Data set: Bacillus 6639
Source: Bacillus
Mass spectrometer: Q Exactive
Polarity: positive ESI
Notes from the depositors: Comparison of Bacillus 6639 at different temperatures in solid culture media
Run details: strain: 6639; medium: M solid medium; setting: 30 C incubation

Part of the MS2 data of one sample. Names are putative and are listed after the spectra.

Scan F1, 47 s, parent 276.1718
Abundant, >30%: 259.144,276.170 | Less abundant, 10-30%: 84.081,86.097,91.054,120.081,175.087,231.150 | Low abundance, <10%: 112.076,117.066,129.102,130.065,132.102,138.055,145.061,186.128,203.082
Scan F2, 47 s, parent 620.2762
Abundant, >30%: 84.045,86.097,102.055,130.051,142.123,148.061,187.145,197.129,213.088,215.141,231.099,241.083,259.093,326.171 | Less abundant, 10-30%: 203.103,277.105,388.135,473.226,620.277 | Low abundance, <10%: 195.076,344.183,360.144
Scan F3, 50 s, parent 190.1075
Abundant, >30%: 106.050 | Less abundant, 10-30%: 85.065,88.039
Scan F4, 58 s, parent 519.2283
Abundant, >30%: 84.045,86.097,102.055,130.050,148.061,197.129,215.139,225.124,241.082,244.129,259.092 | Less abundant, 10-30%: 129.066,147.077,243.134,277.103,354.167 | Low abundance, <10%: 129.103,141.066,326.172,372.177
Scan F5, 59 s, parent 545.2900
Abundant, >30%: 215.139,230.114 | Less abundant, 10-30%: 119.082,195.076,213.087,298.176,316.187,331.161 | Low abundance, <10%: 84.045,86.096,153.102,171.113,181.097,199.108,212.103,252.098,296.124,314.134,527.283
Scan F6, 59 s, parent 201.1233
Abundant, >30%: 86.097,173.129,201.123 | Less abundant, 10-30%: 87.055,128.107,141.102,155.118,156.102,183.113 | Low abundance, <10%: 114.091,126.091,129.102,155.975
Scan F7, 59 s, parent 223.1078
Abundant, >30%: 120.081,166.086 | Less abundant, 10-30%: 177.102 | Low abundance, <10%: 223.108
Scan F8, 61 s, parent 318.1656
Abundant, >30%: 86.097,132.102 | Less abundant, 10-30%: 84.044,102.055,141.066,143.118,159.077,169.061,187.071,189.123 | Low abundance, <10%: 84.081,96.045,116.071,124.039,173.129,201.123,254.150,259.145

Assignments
F1 (276.1718): The ion is C15H22N3O2+. Likely class: Carboxylic acids and derivatives.
Chance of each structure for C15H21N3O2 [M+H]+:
- 3-(4-aminobutyl)-6-benzylpiperazine-2,5-dione, NCCCCC1NC(=O)C(Cc2ccccc2)NC1=O 0.41
- not listed 0.59
Peak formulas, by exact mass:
- 276.170: C15H22N3O2+ precursor
- 259.144: C15H19N2O2+ loss of NH3
- 231.150: C14H19N2O+ loss of CH3NO
- 203.082: C11H11N2O2+ loss of C4H11N
- 186.128: C13H16N+ loss of C2H6N2O2
- 175.087: C10H11N2O+ loss of C5H11NO
- 138.055: C7H8NO2+ loss of C8H14N2
- 132.102: C6H14NO2+ loss of C9H8N2
- 130.065: C9H8N+ loss of C6H14N2O2
- 129.102: C6H13N2O+ loss of C9H9NO
- 120.081: C8H10N+ loss of C7H12N2O2
- 117.066: C4H9N2O2+ loss of C11H13N
- 112.076: C6H10NO+ loss of C9H12N2O
- 91.054: C7H7+ loss of C8H15N3O2
- 86.097: C5H12N+ loss of C10H10N2O2
- 84.081: C5H10N+ loss of C10H12N2O2
F2 (620.2762): Likely formula C25H41N5O13 ([M+H]+, ion C25H42N5O13+).
Chance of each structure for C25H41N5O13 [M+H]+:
- CC(C)CC(N)C(=O)NC(C(=O)NC(CCC(=O)O)C(=O)NC(CCC(=O)O)C(=O)NC(CCC(=O)O)C(=O)O)C(C)O (in silico) 0.09
- CCC(C)C(N)C(=O)NC(C(=O)NC(CCC(=O)O)C(=O)NC(CCC(=O)O)C(=O)NC(CCC(=O)O)C(=O)O)C(C)O (in silico) 0.04
- not listed 0.87
Peak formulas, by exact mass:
- 620.277: C25H42N5O13+ precursor
- 388.135: C15H22N3O9+
- 326.171: C15H24N3O5+
- 277.105: C13H15N3O4+•
- 259.093: C10H15N2O6+
- 241.083: C10H13N2O5+
- 213.088: C9H13N2O4+
- 203.103: C8H15N2O4+
- 197.129: C10H17N2O2+
- 195.076: C9H11N2O3+
- 187.145: C9H19N2O2+
- 148.061: C5H10NO4+
- 142.123: C8H16NO+
- 130.051: C5H8NO3+
- 102.055: C4H8NO2+
- 86.097: C5H12N+
- 84.045: C4H6NO+
F3 (190.1075): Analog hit: a known compound | CCCC(=O)NC(CO)C(=O)O | [M+H]+ | delta +14.0157 | +CH2. Ion C8H16NO4+, neutral C8H15NO4. Probably one more CH2 (methylated form or homolog); the site is not known. The link is tentative.
Peak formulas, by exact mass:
- 106.050: C3H8NO3+ loss of C5H8O
- 88.039: C3H6NO2+ loss of C5H10O2
- 85.065: C5H9O+ loss of C3H7NO3
F4 (519.2283): Likely formula C21H34N4O11 ([M+H]+, ion C21H35N4O11+).
Chance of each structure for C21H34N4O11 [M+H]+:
- CC(C)CC(NC(=O)C(N)CCC(=O)O)C(=O)NC(CCC(=O)O)C(=O)NC(CCC(=O)O)C(=O)O (in silico) 0.15
- not listed 0.85
Peak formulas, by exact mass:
- 372.177: C16H26N3O7+ loss of C5H9NO4
- 326.172: C15H24N3O5+ loss of C6H11NO6
- 277.103: C10H17N2O7+
- 259.092: C10H15N2O6+
- 244.129: C10H18N3O4+
- 243.134: C11H19N2O4+
- 241.082: C10H13N2O5+
- 225.124: C11H17N2O3+
- 215.139: C10H19N2O3+
- 197.129: C10H17N2O2+
- 148.061: C5H10NO4+
- 147.077: C5H11N2O3+
- 141.066: C6H9N2O2+
- 130.050: C5H8NO3+
- 129.103: C6H13N2O+
- 129.066: C5H9N2O2+
- 102.055: C4H8NO2+
- 86.097: C5H12N+
- 84.045: C4H6NO+
F5 (545.2900): Likely formula C23H40N6O9 ([M+H]+, ion C23H41N6O9+).
Peak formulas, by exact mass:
- 527.283: C23H39N6O8+ loss of H2O
- 331.161: C13H23N4O6+
- 316.187: C14H26N3O5+
- 314.134: C13H20N3O6+
- 298.176: C14H24N3O4+
- 296.124: C13H18N3O5+
- 252.098: C11H14N3O4+
- 230.114: C9H16N3O4+
- 215.139: C10H19N2O3+
- 213.087: C9H13N2O4+
- 212.103: C9H14N3O3+
- 199.108: C9H15N2O3+
- 195.076: C9H11N2O3+
- 181.097: C9H13N2O2+
- 171.113: C8H15N2O2+
- 153.102: C8H13N2O+
- 119.082: C4H11N2O2+
- 86.096: C5H12N+
- 84.045: C4H6NO+
F6 (201.1233): The ion is C9H17N2O3+.
Peak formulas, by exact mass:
- 201.123: C9H17N2O3+ precursor
- 183.113: C9H15N2O2+ loss of H2O
- 173.129: C8H17N2O2+ loss of CO
- 156.102: C8H14NO2+ loss of CH3NO
- 155.118: C8H15N2O+ loss of CH2O2
- 141.102: C7H13N2O+ loss of C2H4O2
- 129.102: C6H13N2O+ loss of C3H4O2
- 128.107: C7H14NO+ loss of C2H3NO2
- 126.091: C7H12NO+ loss of C2H5NO2
- 114.091: C6H12NO+ loss of C3H5NO2
- 87.055: C3H7N2O+ loss of C6H10O2
- 86.097: C5H12N+ loss of C4H5NO3
F7 (223.1078): [M+H]+, C11H14N2O3, NCC(=O)NC(Cc1ccccc1)C(=O)O, Glycyl-L-phenylalanine [level 2].
Peak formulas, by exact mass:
- 223.108: C11H15N2O3+ precursor
- 177.102: C10H13N2O+ loss of CH2O2
- 166.086: C9H12NO2+ loss of C2H3NO
- 120.081: C8H10N+ phenylalanine immonium
F8 (318.1656): Likely formula C13H23N3O6 ([M+H]+, ion C13H24N3O6+).
Chance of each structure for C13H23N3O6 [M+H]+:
- Glu-Gly-Leu, CC(C)CC(NC(=O)CNC(=O)C(N)CCC(=O)O)C(=O)O 0.16
- Glu-Gly-Ile, CCC(C)C(NC(=O)CNC(=O)C(N)CCC(=O)O)C(=O)O 0.08
- not listed 0.76
Peak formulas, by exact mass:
- 254.150: C12H20N3O3+ loss of CH2O2 + H2O
- 201.123: C9H17N2O3+ loss of C4H7NO3
- 189.123: C8H17N2O3+ loss of C5H7NO3
- 187.071: C7H11N2O4+ loss of C6H13NO2
- 173.129: C8H17N2O2+ loss of C5H7NO4
- 169.061: C7H9N2O3+ loss of C6H15NO3
- 159.077: C6H11N2O3+ loss of C7H13NO3
- 143.118: C7H15N2O+ loss of C6H9NO5
- 141.066: C6H9N2O2+ loss of C7H15NO4
- 132.102: C6H14NO2+ loss of C7H10N2O4
- 124.039: C6H6NO2+ loss of C7H18N2O4
- 116.071: C5H10NO2+
- 102.055: C4H8NO2+
- 96.045: C5H6NO+
- 86.097: C5H12N+
- 84.081: C5H10N+
- 84.044: C4H6NO+
